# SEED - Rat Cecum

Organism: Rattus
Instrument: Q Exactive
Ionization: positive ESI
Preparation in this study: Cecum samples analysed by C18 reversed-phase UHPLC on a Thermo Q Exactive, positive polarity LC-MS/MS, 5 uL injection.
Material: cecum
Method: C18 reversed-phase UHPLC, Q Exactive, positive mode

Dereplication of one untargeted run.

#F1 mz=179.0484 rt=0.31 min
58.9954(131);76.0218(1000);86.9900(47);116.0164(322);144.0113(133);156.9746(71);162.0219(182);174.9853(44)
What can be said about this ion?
Neutral formula C5H10N2O3S ([M+H]+); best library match Cys-gly, SMILES NC(CS)C(O)=NCC(=O)O. (Carboxylic acids and derivatives).
Fragment ions: m/z 58.9954 C2H3S+; m/z 76.0218 C2H6NS+; m/z 86.9900 C3H3OS+; m/z 116.0164 C4H6NOS+; m/z 144.0113 C5H6NO2S+; m/z 162.0219 C5H8NO3S+

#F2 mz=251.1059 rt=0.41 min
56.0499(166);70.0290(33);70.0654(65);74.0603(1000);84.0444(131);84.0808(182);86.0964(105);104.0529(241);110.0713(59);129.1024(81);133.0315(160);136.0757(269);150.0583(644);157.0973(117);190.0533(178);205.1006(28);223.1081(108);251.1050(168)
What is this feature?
C9H18N2O4S, [M+H]+: Thr-Met or an isomer (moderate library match). CSCCC(NC(=O)C(N)C(C)O)C(=O)O. Compound class: Carboxylic acids and derivatives.
Fragment ions: m/z 56.0499 C3H6N+; m/z 70.0654 C4H8N+; m/z 74.0603 C3H8NO+; m/z 84.0444 C4H6NO+; m/z 84.0808 C5H10N+; m/z 86.0964 C5H12N+; m/z 104.0529 C4H10NS+; m/z 129.1024 C6H13N2O+; m/z 133.0315 C5H9O2S+; m/z 136.0757 C8H10NO+; m/z 150.0583 C5H12NO2S+; m/z 157.0973 C7H13N2O2+; m/z 190.0533 C7H12NO3S+; m/z 205.1006 C8H17N2O2S+; m/z 251.1050 C9H19N2O4S+ precursor

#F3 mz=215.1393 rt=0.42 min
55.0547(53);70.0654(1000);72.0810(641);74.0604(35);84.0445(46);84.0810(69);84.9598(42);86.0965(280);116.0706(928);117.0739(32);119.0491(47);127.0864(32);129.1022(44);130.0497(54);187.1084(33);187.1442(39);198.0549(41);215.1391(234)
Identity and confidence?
Formula C10H18N2O3, ion [M+H]+. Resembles Valylproline (CC(C)C(N)C(=O)N1CCCC1C(=O)O) but not peak for peak; possibly an isomer. Could also be H-Pro-Val-OH (CC(C)C(NC(=O)C1CCCN1)C(=O)O). Class: Carboxylic acids and derivatives.
Fragment ions: m/z 55.0547 C4H7+; m/z 70.0654 C4H8N+; m/z 72.0810 C4H10N+; m/z 74.0604 C3H8NO+; m/z 84.0445 C4H6NO+; m/z 84.0810 C5H10N+; m/z 86.0965 C5H12N+; m/z 116.0706 C5H10NO2+; m/z 127.0864 C6H11N2O+; m/z 129.1022 C6H13N2O+; m/z 215.1391 C10H19N2O3+ precursor

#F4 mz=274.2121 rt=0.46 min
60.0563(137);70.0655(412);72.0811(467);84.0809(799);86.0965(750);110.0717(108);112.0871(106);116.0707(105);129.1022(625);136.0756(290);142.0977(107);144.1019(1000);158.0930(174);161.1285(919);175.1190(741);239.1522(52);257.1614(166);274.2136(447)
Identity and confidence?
Ion C13H28N3O3+, likely [M+H]+ of C13H27N3O3; structure open. Likely class: Carboxylic acids and derivatives.
Fragment ions: m/z 70.0655 C4H8N+; m/z 72.0811 C4H10N+; m/z 84.0809 C5H10N+; m/z 86.0965 C5H12N+; m/z 110.0717 C5H8N3+; m/z 112.0871 C5H10N3+; m/z 116.0707 C5H10NO2+; m/z 129.1022 C6H13N2O+; m/z 136.0756 C8H10NO+; m/z 142.0977 C6H12N3O+; m/z 144.1019 C7H14NO2+; m/z 158.0930 C6H12N3O2+; m/z 161.1285 C7H17N2O2+; m/z 274.2136 C13H28N3O3+ precursor

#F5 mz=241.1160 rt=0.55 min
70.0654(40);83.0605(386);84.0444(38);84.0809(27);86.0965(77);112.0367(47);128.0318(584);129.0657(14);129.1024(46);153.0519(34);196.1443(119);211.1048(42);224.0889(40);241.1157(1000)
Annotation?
Ion C9H18N2NaO4+, likely [M+Na]+ of C9H18N2O4; structure open. Likely class: Carboxylic acids and derivatives.
Fragment ions: m/z 70.0654 C4H8N+; m/z 83.0605 C4H7N2+; m/z 84.0444 C4H6NO+; m/z 84.0809 C5H10N+; m/z 86.0965 C5H12N+; m/z 112.0367 C3H7NNaO2+; m/z 128.0318 C3H7NNaO3+; m/z 129.1024 C6H13N2O+; m/z 153.0519 C6H10NaO3+; m/z 211.1048 C8H16N2NaO3+; m/z 224.0889 C9H15NNaO4+; m/z 241.1157 C9H18N2NaO4+ precursor

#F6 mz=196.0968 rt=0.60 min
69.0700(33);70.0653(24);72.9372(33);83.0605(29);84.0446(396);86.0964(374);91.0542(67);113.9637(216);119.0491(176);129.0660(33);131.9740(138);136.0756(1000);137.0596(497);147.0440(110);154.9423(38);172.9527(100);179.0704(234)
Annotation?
Tyrosine methyl ester, COC(=O)C(N)Cc1ccc(O)cc1; C10H13NO3, [M+H]+. No standard was run. Likely class: Carboxylic acids and derivatives.
Fragment ions: m/z 84.0446 C4H6NO+; m/z 91.0542 C7H7+ benzyl/tropylium; m/z 119.0491 C8H7O+; m/z 136.0756 C8H10NO+ tyrosine immonium; m/z 137.0596 C8H9O2+; m/z 147.0440 C9H7O2+; m/z 179.0704 C10H11O3+
Ranked candidates for C10H13NO3 [M+H]+: Tyrosine methyl ester, COC(=O)C(N)Cc1ccc(O)cc1: 0.94; other: 0.06

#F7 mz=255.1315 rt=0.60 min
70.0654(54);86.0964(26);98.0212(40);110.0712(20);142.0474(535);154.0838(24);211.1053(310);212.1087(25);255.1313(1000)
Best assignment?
Ion C10H20N2NaO4+, likely [M+Na]+ of C10H20N2O4; structure open. Likely class: Carboxylic acids and derivatives.
Fragment ions: m/z 70.0654 C4H8N+; m/z 86.0964 C5H12N+; m/z 98.0212 C2H5NNaO2+; m/z 142.0474 C4H9NNaO3+; m/z 154.0838 C6H13NNaO2+; m/z 211.1053 C8H16N2NaO3+; m/z 255.1313 C10H20N2NaO4+ precursor
Ranked candidates for C10H20N2O4 [M+Na]+: Thr-Ile, CCC(C)C(NC(=O)C(N)C(C)O)C(=O)O: 0.15; Threonylleucine, CC(C)CC(NC(=O)C(N)C(C)O)C(=O)O: 0.07; other: 0.78

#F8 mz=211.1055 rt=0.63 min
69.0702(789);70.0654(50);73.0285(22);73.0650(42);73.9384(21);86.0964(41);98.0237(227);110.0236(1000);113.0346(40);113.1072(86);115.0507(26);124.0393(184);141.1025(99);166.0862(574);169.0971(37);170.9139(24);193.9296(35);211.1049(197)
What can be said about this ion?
Ion C8H16N2NaO3+, likely [M+Na]+ of C8H16N2O3; structure open. Likely class: Carboxylic acids and derivatives. Another ion of the same compound would help confirm this.
Fragment ions: m/z 69.0702 C5H9+; m/z 70.0654 C4H8N+; m/z 73.0650 C4H9O+; m/z 86.0964 C5H12N+; m/z 98.0237 C4H4NO2+; m/z 110.0236 C5H4NO2+; m/z 113.1072 C6H13N2+; m/z 124.0393 C6H6NO2+; m/z 141.1025 C7H13N2O+; m/z 211.1049 C8H16N2NaO3+ precursor

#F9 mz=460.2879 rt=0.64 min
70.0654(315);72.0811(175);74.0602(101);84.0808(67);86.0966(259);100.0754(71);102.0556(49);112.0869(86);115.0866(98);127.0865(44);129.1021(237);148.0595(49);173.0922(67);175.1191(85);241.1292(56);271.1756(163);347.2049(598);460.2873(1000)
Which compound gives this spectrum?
Ion C19H38N7O6+, likely [M+H]+ of C19H37N7O6; structure open.
Fragment ions: m/z 70.0654 C4H8N+; m/z 72.0811 C4H10N+; m/z 74.0602 C3H8NO+; m/z 84.0808 C5H10N+; m/z 86.0966 C5H12N+; m/z 100.0754 C5H10NO+; m/z 102.0556 C4H8NO2+; m/z 112.0869 C5H10N3+; m/z 115.0866 C5H11N2O+; m/z 127.0865 C6H11N2O+; m/z 129.1021 C6H13N2O+; m/z 148.0595 C5H10NO4+; m/z 173.0922 C7H13N2O3+; m/z 175.1191 C6H15N4O2+; m/z 241.1292 C10H17N4O3+; m/z 271.1756 C12H23N4O3+; m/z 460.2873 C19H38N7O6+ precursor
Ranked candidates for C19H37N7O6 [M+H]+: CCC(C)C(NC(=O)C(CCCNC(=N)N)NC(=O)C(NC(=O)C(C)N)C(C)O)C(=O)O (in silico): 0.08; CC(C)CC(NC(=O)C(CCCNC(=N)N)NC(=O)C(NC(=O)C(C)N)C(C)O)C(=O)O (in silico): 0.07; other: 0.85

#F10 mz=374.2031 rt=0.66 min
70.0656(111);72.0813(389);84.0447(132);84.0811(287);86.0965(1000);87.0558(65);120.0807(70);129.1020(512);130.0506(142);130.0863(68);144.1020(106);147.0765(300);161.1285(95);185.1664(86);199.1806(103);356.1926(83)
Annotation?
Ion C15H28N5O6+, likely [M+H]+ of C15H27N5O6; structure open. Likely class: Polypeptides.
Fragment ions: m/z 70.0656 C4H8N+; m/z 72.0813 C4H10N+; m/z 84.0447 C4H6NO+; m/z 84.0811 C5H10N+; m/z 86.0965 C5H12N+; m/z 87.0558 C3H7N2O+; m/z 120.0807 C8H10N+; m/z 129.1020 C6H13N2O+; m/z 130.0506 C5H8NO3+; m/z 130.0863 C6H12NO2+; m/z 144.1020 C7H14NO2+; m/z 147.0765 C5H11N2O3+; m/z 161.1285 C7H17N2O2+; m/z 199.1806 C11H23N2O+; m/z 356.1926 C15H26N5O5+

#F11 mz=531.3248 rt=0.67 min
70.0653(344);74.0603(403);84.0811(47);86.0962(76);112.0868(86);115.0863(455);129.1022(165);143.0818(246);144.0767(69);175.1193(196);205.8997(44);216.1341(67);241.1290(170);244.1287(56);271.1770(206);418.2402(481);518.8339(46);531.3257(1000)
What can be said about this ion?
Ion C22H43N8O7+, likely [M+H]+ of C22H42N8O7; structure open.
Fragment ions: m/z 70.0653 C4H8N+; m/z 74.0603 C3H8NO+; m/z 84.0811 C5H10N+; m/z 86.0962 C5H12N+; m/z 112.0868 C5H10N3+; m/z 115.0863 C5H11N2O+; m/z 129.1022 C6H13N2O+; m/z 143.0818 C6H11N2O2+; m/z 144.0767 C5H10N3O2+; m/z 175.1193 C6H15N4O2+; m/z 216.1341 C9H18N3O3+; m/z 244.1287 C10H18N3O4+; m/z 271.1770 C12H23N4O3+; m/z 418.2402 C16H32N7O6+; m/z 531.3257 C22H43N8O7+ precursor
Ranked candidates for C22H42N8O7 [M+H]+: CC(C)CC(NC(=O)C(CCCNC(=N)N)NC(=O)C(NC(=O)C(C)NC(=O)C(C)N)C(C)O)C(=O)O (in silico): 0.08; CCC(C)C(NC(=O)C(CCCNC(=N)N)NC(=O)C(NC(=O)C(C)NC(=O)C(C)N)C(C)O)C(=O)O (in silico): 0.04; other: 0.88

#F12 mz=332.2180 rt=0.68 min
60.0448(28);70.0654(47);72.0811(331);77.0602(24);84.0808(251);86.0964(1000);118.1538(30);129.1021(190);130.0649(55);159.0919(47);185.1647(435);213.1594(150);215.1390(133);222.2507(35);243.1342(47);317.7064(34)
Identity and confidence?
Ion C15H30N3O5+, likely [M+H]+ of C15H29N3O5; structure open.
Fragment ions: m/z 70.0654 C4H8N+; m/z 72.0811 C4H10N+; m/z 84.0808 C5H10N+; m/z 86.0964 C5H12N+; m/z 129.1021 C6H13N2O+; m/z 130.0649 C9H8N+; m/z 159.0919 C10H11N2+; m/z 185.1647 C10H21N2O+; m/z 213.1594 C11H21N2O2+; m/z 215.1390 C10H19N2O3+; m/z 243.1342 C11H19N2O4+
Ranked candidates for C15H29N3O5 [M+H]+: Leu-Val-Thr, CC(C)CC(N)C(=O)NC(C(=O)NC(C(=O)O)C(C)O)C(C)C: 0.09; Ile-Val-Thr, CCC(C)C(N)C(=O)NC(C(=O)NC(C(=O)O)C(C)O)C(C)C: 0.03; other: 0.88

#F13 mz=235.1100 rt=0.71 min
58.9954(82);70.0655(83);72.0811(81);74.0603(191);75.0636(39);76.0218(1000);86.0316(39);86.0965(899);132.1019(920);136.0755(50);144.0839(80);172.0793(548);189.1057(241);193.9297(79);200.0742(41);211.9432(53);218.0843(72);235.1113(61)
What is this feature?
Level 3: related to the [M+H]+ ion of Ser-Ile, CCC(C)C(NC(=O)C(N)CO)C(=O)O, with +S -O (+15.9772 Da). So [M+H]+ of C9H18N2O3S. The scaffold is a hypothesis.
Fragment ions: m/z 70.0655 C4H8N+; m/z 72.0811 C4H10N+; m/z 74.0603 C3H8NO+; m/z 76.0218 C2H6NS+; m/z 86.0965 C5H12N+; m/z 132.1019 C6H14NO2+; m/z 136.0755 C8H10NO+; m/z 144.0839 C7H14NS+; m/z 189.1057 C8H17N2OS+; m/z 218.0843 C9H16NO3S+; m/z 235.1113 C9H19N2O3S+ precursor

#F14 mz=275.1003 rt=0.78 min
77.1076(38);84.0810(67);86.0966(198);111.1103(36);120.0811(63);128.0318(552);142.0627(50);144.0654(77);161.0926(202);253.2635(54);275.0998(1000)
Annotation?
Ion C12H16N2NaO4+, likely [M+Na]+ of C12H16N2O4; structure open. Likely class: Carboxylic acids and derivatives.
Fragment ions: m/z 84.0810 C5H10N+; m/z 86.0966 C5H12N+; m/z 120.0811 C8H10N+; m/z 128.0318 C3H7NNaO3+; m/z 142.0627 C8H9NNa+; m/z 144.0654 C6H10NO3+; m/z 275.0998 C12H16N2NaO4+ precursor
Ranked candidates for C12H16N2O4 [M+Na]+: H-Phe-Ser-OH, NC(Cc1ccccc1)C(=O)NC(CO)C(=O)O: 0.17; Ser-phe, NC(CO)C(=O)NC(Cc1ccccc1)C(=O)O: 0.05; other: 0.78

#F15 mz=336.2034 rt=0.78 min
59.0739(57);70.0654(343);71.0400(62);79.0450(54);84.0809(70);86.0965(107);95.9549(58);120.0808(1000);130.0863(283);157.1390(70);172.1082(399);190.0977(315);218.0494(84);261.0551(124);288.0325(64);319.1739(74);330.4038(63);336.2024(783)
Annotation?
Ion C16H26N5O3+, likely [M+H]+ of C16H25N5O3; structure open. Likely class: Carboxylic acids and derivatives.
Fragment ions: m/z 70.0654 C4H8N+; m/z 84.0809 C5H10N+; m/z 86.0965 C5H12N+; m/z 120.0808 C8H10N+; m/z 130.0863 C6H12NO2+; m/z 172.1082 C7H14N3O2+; m/z 190.0977 C10H12N3O+; m/z 336.2024 C16H26N5O3+ precursor
Ranked candidates for C16H25N5O3 [M+H]+: COC(=O)C(CCCNC(=N)N)NC(=O)C(N)Cc1ccccc1 (in silico): 0.12; N=C(N)NCCCCC(NC(=O)C(N)Cc1ccccc1)C(=O)O (in silico): 0.06; other: 0.82

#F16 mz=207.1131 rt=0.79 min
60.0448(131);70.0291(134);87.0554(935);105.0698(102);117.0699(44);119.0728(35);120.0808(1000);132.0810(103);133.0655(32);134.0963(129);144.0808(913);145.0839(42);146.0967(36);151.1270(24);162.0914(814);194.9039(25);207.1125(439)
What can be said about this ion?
Composition C11H15N2O2+; not identified further.
Fragment ions: m/z 60.0448 C2H6NO+; m/z 70.0291 C3H4NO+; m/z 87.0554 C3H7N2O+; m/z 105.0698 C8H9+; m/z 117.0699 C9H9+; m/z 120.0808 C8H10N+; m/z 132.0810 C9H10N+; m/z 134.0963 C9H12N+; m/z 144.0808 C10H10N+; m/z 162.0914 C10H12NO+; m/z 207.1125 C11H15N2O2+ precursor

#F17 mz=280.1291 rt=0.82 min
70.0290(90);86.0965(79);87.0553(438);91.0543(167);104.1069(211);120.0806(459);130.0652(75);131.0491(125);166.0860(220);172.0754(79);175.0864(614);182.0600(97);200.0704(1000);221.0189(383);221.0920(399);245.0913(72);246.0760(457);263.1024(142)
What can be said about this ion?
[M+H]+, C13H17N3O4, NC(=O)CC(N)C(=O)NC(Cc1ccccc1)C(=O)O, asparaginyl-phenylalanine [level 2]. Class: Organic acids and derivatives > Carboxylic acids and derivatives.
Fragment ions: m/z 70.0290 C3H4NO+; m/z 86.0965 C5H12N+; m/z 87.0553 C3H7N2O+; m/z 91.0543 C7H7+ benzyl/tropylium; m/z 120.0806 C8H10N+ phenylalanine immonium; m/z 130.0652 C9H8N+; m/z 131.0491 C9H7O+; m/z 166.0860 C9H12NO2+; m/z 172.0754 C11H10NO+; m/z 175.0864 C10H11N2O+; m/z 182.0600 C12H8NO+; m/z 200.0704 C12H10NO2+; m/z 221.0920 C11H13N2O3+; m/z 245.0913 C13H13N2O3+; m/z 263.1024 C13H15N2O4+

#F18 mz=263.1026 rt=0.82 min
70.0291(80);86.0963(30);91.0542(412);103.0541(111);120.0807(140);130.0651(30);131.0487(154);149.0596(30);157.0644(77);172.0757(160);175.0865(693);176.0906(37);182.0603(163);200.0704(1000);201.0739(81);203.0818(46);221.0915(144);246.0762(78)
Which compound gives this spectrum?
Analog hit: Aspartame | COC(=O)C(Cc1ccccc1)NC(=O)C(N)CC(=O)O | [M+H-H2O]+ | delta -14.0157 | -CH2. That gives C13H15N2O4+. The formula is firmer than the structure.
Fragment ions: m/z 70.0291 C3H4NO+; m/z 91.0542 C7H7+; m/z 103.0541 C8H7+; m/z 120.0807 C8H10N+; m/z 131.0487 C9H7O+; m/z 175.0865 C10H11N2O+; m/z 182.0603 C12H8NO+; m/z 200.0704 C12H10NO2+; m/z 203.0818 C11H11N2O2+; m/z 221.0915 C11H13N2O3+; m/z 246.0762 C13H12NO4+

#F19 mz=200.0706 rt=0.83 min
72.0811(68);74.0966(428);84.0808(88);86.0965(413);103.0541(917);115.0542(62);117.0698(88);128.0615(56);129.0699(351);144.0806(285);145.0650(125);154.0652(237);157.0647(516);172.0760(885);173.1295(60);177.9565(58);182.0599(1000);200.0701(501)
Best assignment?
Composition C12H10NO2+; not identified further. Possibly formed in the source.
Fragment ions: m/z 103.0541 C8H7+; m/z 115.0542 C9H7+; m/z 117.0698 C9H9+; m/z 129.0699 C10H9+; m/z 144.0806 C10H10N+; m/z 145.0650 C10H9O+; m/z 154.0652 C11H8N+; m/z 157.0647 C11H9O+; m/z 172.0760 C11H10NO+; m/z 182.0599 C12H8NO+; m/z 200.0701 C12H10NO2+ precursor

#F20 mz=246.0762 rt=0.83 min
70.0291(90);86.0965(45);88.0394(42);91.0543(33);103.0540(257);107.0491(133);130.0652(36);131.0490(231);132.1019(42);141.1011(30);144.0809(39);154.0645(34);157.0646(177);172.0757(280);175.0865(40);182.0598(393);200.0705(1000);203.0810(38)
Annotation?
Composition C13H12NO4+; not identified further. Possibly an in-source product of F17.
Fragment ions: m/z 70.0291 C3H4NO+; m/z 88.0394 C3H6NO2+; m/z 103.0540 C8H7+; m/z 107.0491 C7H7O+; m/z 131.0490 C9H7O+; m/z 157.0646 C11H9O+; m/z 172.0757 C11H10NO+; m/z 182.0598 C12H8NO+; m/z 200.0705 C12H10NO2+
